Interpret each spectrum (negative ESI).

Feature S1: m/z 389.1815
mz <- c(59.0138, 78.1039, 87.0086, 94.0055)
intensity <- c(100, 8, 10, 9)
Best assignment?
The ion is C18H29O9-. Confidence 0.93. tR 192 s. CE 30.
Fragment ions: 59.0138 C2H3O2- | 87.0086 C3H3O3-

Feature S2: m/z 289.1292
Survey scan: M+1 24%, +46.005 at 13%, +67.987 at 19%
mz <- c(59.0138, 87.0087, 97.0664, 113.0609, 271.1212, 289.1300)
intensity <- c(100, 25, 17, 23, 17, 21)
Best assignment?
Ion formula probably C13H21O7-. Confidence 0.77. tR 188 s. CE 30.
Fragment ions: 59.0138 C2H3O2- | 87.0087 C3H3O3- | 97.0664 C6H9O- | 113.0609 C6H9O2- | 289.1300 C13H21O7- precursor

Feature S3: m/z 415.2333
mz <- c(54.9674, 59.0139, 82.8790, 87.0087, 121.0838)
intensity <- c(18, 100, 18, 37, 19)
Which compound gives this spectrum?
The ion is C21H35O8-. Confidence 0.93. tR 189 s. CE 30.
Fragment ions: 59.0139 C2H3O2- | 87.0087 C3H3O3-

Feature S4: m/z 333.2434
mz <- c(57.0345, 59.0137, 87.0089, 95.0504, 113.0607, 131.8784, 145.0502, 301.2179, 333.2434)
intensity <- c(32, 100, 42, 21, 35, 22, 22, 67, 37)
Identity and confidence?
The ion is C21H33O3-. Confidence 0.99. tR 189 s. CE 30.
Fragment ions: 57.0345 C3H5O- | 59.0137 C2H3O2- | 87.0089 C3H3O3- | 95.0504 C6H7O- | 113.0607 C6H9O2- | 301.2179 C20H29O2- (loss of CH4O) | 333.2434 C21H33O3- precursor

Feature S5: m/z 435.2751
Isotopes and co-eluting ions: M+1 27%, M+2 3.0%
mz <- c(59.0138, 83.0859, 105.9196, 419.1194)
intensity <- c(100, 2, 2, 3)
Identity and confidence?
The ion is C25H39O6-. Confidence 0.94. tR 191 s. CE 30.
Fragment ions: 59.0138 C2H3O2-

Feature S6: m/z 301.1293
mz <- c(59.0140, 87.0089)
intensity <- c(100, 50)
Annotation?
The ion is C14H21O7-. Confidence 0.90. tR 193 s. CE 30.
Fragment ions: 59.0140 C2H3O2- | 87.0089 C3H3O3-

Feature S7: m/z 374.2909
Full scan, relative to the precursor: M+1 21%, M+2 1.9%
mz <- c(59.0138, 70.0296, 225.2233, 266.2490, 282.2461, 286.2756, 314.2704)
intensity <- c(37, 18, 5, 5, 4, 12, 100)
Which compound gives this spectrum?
The ion is C20H40NO5-. Confidence 1.00. tR 187 s. CE 30.
Fragment ions: 59.0138 C2H3O2- | 70.0296 C3H4NO- | 225.2233 C15H29O- | 266.2490 C17H32NO- | 286.2756 C17H36NO2- (loss of C3H4O3) | 314.2704 C18H36NO3- (loss of C2H4O2)

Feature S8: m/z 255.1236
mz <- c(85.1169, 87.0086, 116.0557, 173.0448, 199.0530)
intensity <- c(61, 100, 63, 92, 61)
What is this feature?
The ion is C13H19O5-. Confidence 0.90. tR 187 s. CE 30.
Fragment ions: 87.0086 C3H3O3- | 173.0448 C7H9O5- (loss of C6H10)

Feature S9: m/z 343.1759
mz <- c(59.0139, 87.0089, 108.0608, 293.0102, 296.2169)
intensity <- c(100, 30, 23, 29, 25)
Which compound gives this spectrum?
The ion is C17H27O7-. Confidence 0.94. tR 187 s. CE 30.
Fragment ions: 59.0139 C2H3O2- | 87.0089 C3H3O3-

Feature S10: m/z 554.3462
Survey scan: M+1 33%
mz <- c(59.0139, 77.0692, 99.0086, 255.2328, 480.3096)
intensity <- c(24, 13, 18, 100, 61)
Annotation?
The ion is C26H53NO9P-. Confidence 0.97. tR 193 s. CE 30.
Fragment ions: 59.0139 C2H3O2- | 99.0086 C4H3O3- | 255.2328 C16H31O2- | 480.3096 C23H47NO7P- (loss of C3H6O2)

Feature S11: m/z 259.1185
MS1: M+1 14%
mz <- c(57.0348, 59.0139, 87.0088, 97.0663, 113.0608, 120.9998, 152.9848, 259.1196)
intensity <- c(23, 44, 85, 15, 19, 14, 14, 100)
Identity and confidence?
The ion is C12H19O6-. Confidence 0.99. tR 188 s. CE 30.
Fragment ions: 57.0348 C3H5O- | 59.0139 C2H3O2- | 87.0088 C3H3O3- | 97.0663 C6H9O- | 113.0608 C6H9O2- | 259.1196 C12H19O6- precursor

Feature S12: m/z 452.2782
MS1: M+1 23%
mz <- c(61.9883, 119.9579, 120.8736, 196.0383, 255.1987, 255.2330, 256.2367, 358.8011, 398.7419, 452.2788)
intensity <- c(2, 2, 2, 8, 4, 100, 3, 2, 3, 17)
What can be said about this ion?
LPE 16:0, C21H44NO7P, [M-H]-; lysophosphatidylethanolamine by its class-specific fragments. tR 192 s. CE 30.
Fragment ions: 196.0383 C5H11NO5P- | 255.2330 C16H31O2- | 452.2788 C21H43NO7P- precursor

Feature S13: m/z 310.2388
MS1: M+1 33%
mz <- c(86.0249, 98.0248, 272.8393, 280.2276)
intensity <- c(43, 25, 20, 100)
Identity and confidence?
C18H32NO3-; most likely C18H33NO3 as [M-H]-. No structure assigned. Confidence 0.95. tR 194 s. CE 30.
Structure candidates for C18H33NO3 [M-H]-, most likely first: CCCCCCCCCCCCC=CC1OC(=O)NC1CO (in silico) 0.08 | C14-homoserine lactone, CCCCCCCCCCCCCC(=O)NC1CCOC1=O 0.04 | other 0.88
Fragment ions: 86.0249 C3H4NO2- | 98.0248 C4H4NO2- | 280.2276 C17H30NO2- (loss of CH2O)

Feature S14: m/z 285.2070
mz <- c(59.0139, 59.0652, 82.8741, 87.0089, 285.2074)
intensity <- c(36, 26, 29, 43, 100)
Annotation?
The ion is C16H29O4-. Confidence 0.97. tR 190 s. CE 30.
Fragment ions: 59.0139 C2H3O2- | 87.0089 C3H3O3- | 285.2074 C16H29O4- precursor

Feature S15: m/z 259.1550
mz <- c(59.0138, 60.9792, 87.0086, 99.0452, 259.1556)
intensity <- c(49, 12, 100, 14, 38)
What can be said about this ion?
The ion is C13H23O5-. Confidence 1.00. tR 190 s. CE 30.
Fragment ions: 59.0138 C2H3O2- | 87.0086 C3H3O3- | 99.0452 C5H7O2- | 259.1556 C13H23O5- precursor

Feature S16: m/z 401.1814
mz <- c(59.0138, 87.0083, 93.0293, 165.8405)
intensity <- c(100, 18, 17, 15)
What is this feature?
The ion is C19H29O9-. Confidence 0.90. tR 189 s. CE 30.
Fragment ions: 59.0138 C2H3O2- | 87.0083 C3H3O3-

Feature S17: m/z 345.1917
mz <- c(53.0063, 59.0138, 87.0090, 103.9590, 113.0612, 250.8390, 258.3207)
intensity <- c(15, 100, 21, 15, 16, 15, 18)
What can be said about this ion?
The ion is C17H29O7-. Confidence 0.97. tR 194 s. CE 30.
Fragment ions: 59.0138 C2H3O2- | 87.0090 C3H3O3- | 113.0612 C6H9O2-

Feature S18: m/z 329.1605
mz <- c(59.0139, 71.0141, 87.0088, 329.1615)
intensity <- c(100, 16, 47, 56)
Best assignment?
The ion is C16H25O7-. Confidence 0.91. tR 193 s. CE 30.
Fragment ions: 59.0139 C2H3O2- | 71.0141 C3H3O2- | 87.0088 C3H3O3- | 329.1615 C16H25O7- precursor

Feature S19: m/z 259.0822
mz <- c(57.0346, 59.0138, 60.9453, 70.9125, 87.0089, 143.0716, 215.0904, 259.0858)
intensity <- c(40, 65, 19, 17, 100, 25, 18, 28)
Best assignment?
The ion is C11H15O7-. Confidence 0.99. tR 187 s. CE 30.
Fragment ions: 57.0346 C3H5O- | 59.0138 C2H3O2- | 87.0089 C3H3O3- | 143.0716 C7H11O3-

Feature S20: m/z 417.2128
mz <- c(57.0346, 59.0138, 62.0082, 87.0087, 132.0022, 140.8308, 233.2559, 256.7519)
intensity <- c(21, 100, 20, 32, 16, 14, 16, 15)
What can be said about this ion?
The ion is C20H33O9-. Confidence 0.97. tR 192 s. CE 30.
Fragment ions: 57.0346 C3H5O- | 59.0138 C2H3O2- | 87.0087 C3H3O3-

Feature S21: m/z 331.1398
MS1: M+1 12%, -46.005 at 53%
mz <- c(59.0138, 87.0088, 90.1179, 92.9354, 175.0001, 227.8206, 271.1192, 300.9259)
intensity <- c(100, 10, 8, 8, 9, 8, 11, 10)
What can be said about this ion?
The ion is C15H23O8-. Confidence 0.99. tR 190 s. CE 30.
Fragment ions: 59.0138 C2H3O2- | 87.0088 C3H3O3- | 271.1192 C13H19O6- (loss of C2H4O2)

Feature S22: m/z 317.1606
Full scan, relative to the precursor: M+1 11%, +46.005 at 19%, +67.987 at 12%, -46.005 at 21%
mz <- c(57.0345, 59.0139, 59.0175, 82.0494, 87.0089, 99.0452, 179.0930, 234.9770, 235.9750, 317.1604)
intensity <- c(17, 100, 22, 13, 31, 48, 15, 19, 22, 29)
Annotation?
The ion is C15H25O7-. Confidence 0.94. tR 190 s. CE 30.
Fragment ions: 57.0345 C3H5O- | 59.0139 C2H3O2- | 87.0089 C3H3O3- | 99.0452 C5H7O2- | 179.0930 C7H15O5- | 317.1604 C15H25O7- precursor

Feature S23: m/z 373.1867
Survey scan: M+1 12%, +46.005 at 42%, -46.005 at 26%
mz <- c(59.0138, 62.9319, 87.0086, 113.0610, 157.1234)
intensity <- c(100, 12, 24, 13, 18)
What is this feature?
Ion formula probably C18H29O8-. Confidence 0.82. tR 192 s. CE 30.
Fragment ions: 59.0138 C2H3O2- | 87.0086 C3H3O3- | 113.0610 C6H9O2- | 157.1234 C9H17O2-

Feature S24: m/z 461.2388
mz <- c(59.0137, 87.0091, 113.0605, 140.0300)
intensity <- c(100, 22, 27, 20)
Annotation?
The ion is C22H37O10-. Confidence 0.92. tR 188 s. CE 30.
Fragment ions: 59.0137 C2H3O2- | 87.0091 C3H3O3- | 113.0605 C6H9O2-

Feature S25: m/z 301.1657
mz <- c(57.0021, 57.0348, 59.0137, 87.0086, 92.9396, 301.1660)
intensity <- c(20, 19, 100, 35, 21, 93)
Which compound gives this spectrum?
The ion is C15H25O6-. Confidence 0.98. tR 188 s. CE 30.
Fragment ions: 57.0348 C3H5O- | 59.0137 C2H3O2- | 87.0086 C3H3O3- | 301.1660 C15H25O6- precursor

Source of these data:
Sample origin: Caenorhabditis elegans
Mass spectrometer: Thermo Orbitrap ID-X Tribrid
Medium: NGM plates with OP50, 51 mM NaCl
Time: day 1 adult
Material: whole worms (day 1 adults)
Method: negative mode lipidomics, C18
Genotype: wild type
This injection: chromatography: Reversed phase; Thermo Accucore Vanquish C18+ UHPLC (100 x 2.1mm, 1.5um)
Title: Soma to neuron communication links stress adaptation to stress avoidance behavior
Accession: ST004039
